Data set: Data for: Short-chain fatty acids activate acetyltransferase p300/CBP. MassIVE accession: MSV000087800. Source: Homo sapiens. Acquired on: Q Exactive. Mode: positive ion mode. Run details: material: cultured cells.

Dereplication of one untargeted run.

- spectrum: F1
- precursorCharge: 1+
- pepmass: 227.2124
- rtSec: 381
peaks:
- 227.212   100 (C13H27N2O+ (precursor))
- 154.123   49 (C9H16NO+ loss of C4H11N)
- 123.117   34 (C9H15+)
- 58.066   30 (C3H8N+)
- 84.082   25 (C5H10N+)
- 210.186   20 (C13H24NO+ loss of NH3)
- 64.979   9
- 155.126   5
- 88.077   2 (C4H10NO+)
- 211.189   2
- 140.144   1
- 124.121   1
- 85.085   1
- 183.078   1
- 152.071   1
- 130.160   1
//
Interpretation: Likely formula C13H26N2O ([M+H]+, ion C13H27N2O+).
Structure candidates for C13H26N2O [M+H]+, most likely first: 2-methyl-N-(2,2,6,6-tetramethylpiperidin-4-yl)propanamide, CC(C)C(=O)NC1CC(C)(C)NC(C)(C)C1: 0.25; N-(2,2,6,6-tetramethylpiperidin-4-yl)butanamide, CCCC(=O)NC1CC(C)(C)NC(C)(C)C1: 0.20; none of these: 0.55

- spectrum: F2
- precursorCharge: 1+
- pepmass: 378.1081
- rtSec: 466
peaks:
- 378.108   100 (C21H17FN3OS+ (precursor))
- 263.099   14 (C17H12FN2+)
- 350.113   11 (C20H17FN3S+ loss of CO)
- 360.098   9 (C21H15FN3S+ loss of H2O)
- 88.022   4 (C3H6NS+)
- 316.126   4 (C20H15FN3+ loss of CH2OS)
- 264.103   2
- 351.116   2
- 361.101   1
- 333.086   1
- 100.113   1
- 289.115   1 (C19H14FN2+ loss of C2H3NOS)
- 361.081   1
- 116.017   1 (C4H6NOS+)
- 262.091   1
- 70.996   1 (C3H3S+)
- 279.094   1 (C17H12FN2O+ loss of C4H5NS)
//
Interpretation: Ion formula probably C21H17FN3OS+.

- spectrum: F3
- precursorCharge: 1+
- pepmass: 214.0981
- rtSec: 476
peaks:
- 172.087   100 (C10H10N3+ loss of C2H2O)
- 214.098   21 (C12H12N3O+ (precursor))
- 144.069   15 (C9H8N2+•)
- 139.003   12
- 173.091   10
- 157.014   4
- 111.008   3
- 191.955   2
- 145.077   2
- 160.087   1
- 140.007   1
- 68.998   1
//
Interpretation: Likely formula C12H11N3O ([M+H]+, ion C12H12N3O+).
Structure candidates for C12H11N3O [M+H]+, most likely first: 1,2,3,5-tetrahydro-[1,4]diazepino[2,3-c]quinolin-4-one, O=C1CCNc2c(cnc3ccccc23)N1: 0.11; none of these: 0.89

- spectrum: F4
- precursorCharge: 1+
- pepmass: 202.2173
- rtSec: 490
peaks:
- 202.217   100 (C12H28NO+ (precursor))
- 142.160   56 (C9H20N+ loss of C3H8O)
- 157.050   27
- 133.050   16
- 129.019   7
- 105.019   5
- 143.163   4
- 184.207   3 (C12H26N+ loss of H2O)
- 115.040   3
- 158.053   3
- 146.154   2 (C8H20NO+ loss of C4H8)
- 86.097   2
- 68.998   1
- 134.053   1
- 100.113   1
- 111.008   1
- 87.009   1
- 128.144   1
//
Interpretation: Likely formula C12H27NO ([M+H]+, ion C12H28NO+).
Structure candidates for C12H27NO [M+H]+, most likely first: 4-(dibutylamino)butan-2-ol, CCCCN(CCCC)CCC(C)O (in silico): 0.15; 1-(dibutylamino)butan-2-ol, CCCCN(CCCC)CC(O)CC: 0.05; none of these: 0.80

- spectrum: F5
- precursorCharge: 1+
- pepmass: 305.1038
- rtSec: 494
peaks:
- 305.104   100 (C17H13N4O2+ (precursor))
- 143.061   13 (C9H7N2+)
- 146.024   7
- 144.069   6 (C9H8N2+•)
- 287.093   3
- 288.078   2 (C17H10N3O2+ loss of NH3)
- 145.077   2 (C9H9N2+)
- 262.098   1 (C16H12N3O+ loss of HNCO)
- 287.130   1
- 261.115   1 (C16H13N4+ loss of CO2)
- 261.102   1
//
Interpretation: Likely formula C17H12N4O2 ([M+H]+, ion C17H13N4O2+). Likely class: Diazanaphthalenes.
Structure candidates for C17H12N4O2 [M+H]+, most likely first: O=c1[nH]c2ccccc2c(=O)n1N=Cc1c[nH]c2ccccc12: 0.19; O=c1[nH]c2ccccc2c(=O)n1Nc1ccc2ccccc2n1 (in silico): 0.14; none of these: 0.67

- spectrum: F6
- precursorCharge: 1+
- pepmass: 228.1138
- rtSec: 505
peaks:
- 172.087   100 (C10H10N3+ loss of C3H4O)
- 228.114   19 (C13H14N3O+ (precursor))
- 144.069   10 (C9H8N2+•)
- 173.091   9
- 64.979   3
- 145.077   1
- 57.035   1
- 160.087   1
//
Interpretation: Likely formula C13H13N3O ([M+H]+, ion C13H14N3O+).
Structure candidates for C13H13N3O [M+H]+, most likely first: CC1CNc2c(cnc3ccccc23)NC1=O: 0.36; none of these: 0.64

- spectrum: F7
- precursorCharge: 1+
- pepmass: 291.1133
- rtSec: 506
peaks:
- 291.114   100 (C18H15N2O2+ (precursor))
- 245.108   73 (C17H13N2+ loss of CH2O2)
- 273.103   67 (C18H13N2O+ loss of H2O)
- 130.066   31 (C9H8N+)
- 274.106   11
- 246.111   9
- 250.059   4
- 162.055   3 (C9H8NO2+)
- 131.069   3
- 273.079   2
- 289.098   2
- 219.058   1
- 275.110   1
- 128.954   1
- 209.128   1
- 289.116   1
- 74.048   1
//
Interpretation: Likely formula C18H14N2O2 ([M+H]+, ion C18H15N2O2+).

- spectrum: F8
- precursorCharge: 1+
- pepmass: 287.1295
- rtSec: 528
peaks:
- 287.130   100 (C18H15N4+ (precursor))
- 144.069   63 (C9H8N2+•)
- 193.953   8
- 145.072   5
- 143.061   5 (C9H7N2+)
- 270.103   5 (C18H12N3+ loss of NH3)
- 258.111   2
- 257.108   2
- 271.109   1
//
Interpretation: Ion formula probably C18H15N4+.

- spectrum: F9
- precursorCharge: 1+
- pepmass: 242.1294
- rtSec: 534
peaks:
- 172.087   100 (C10H10N3+ loss of C4H6O)
- 242.129   18 (C14H16N3O+ (precursor))
- 144.069   12 (C9H8N2+•)
- 173.091   10
- 71.050   4
- 145.077   1
//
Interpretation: Likely formula C14H15N3O ([M+H]+, ion C14H16N3O+).

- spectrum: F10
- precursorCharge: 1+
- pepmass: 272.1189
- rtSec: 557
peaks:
- 272.119   100 (C18H14N3+ (precursor))
- 245.108   2 (C17H13N2+ loss of HCN)
- 128.050   2 (C9H6N+)
- 231.092   1 (C16H11N2+ loss of C2H3N)
- 255.093   1 (C18H11N2+ loss of NH3)
- 270.104   1
//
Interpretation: Ion formula C18H14N3+; adduct and structure open.
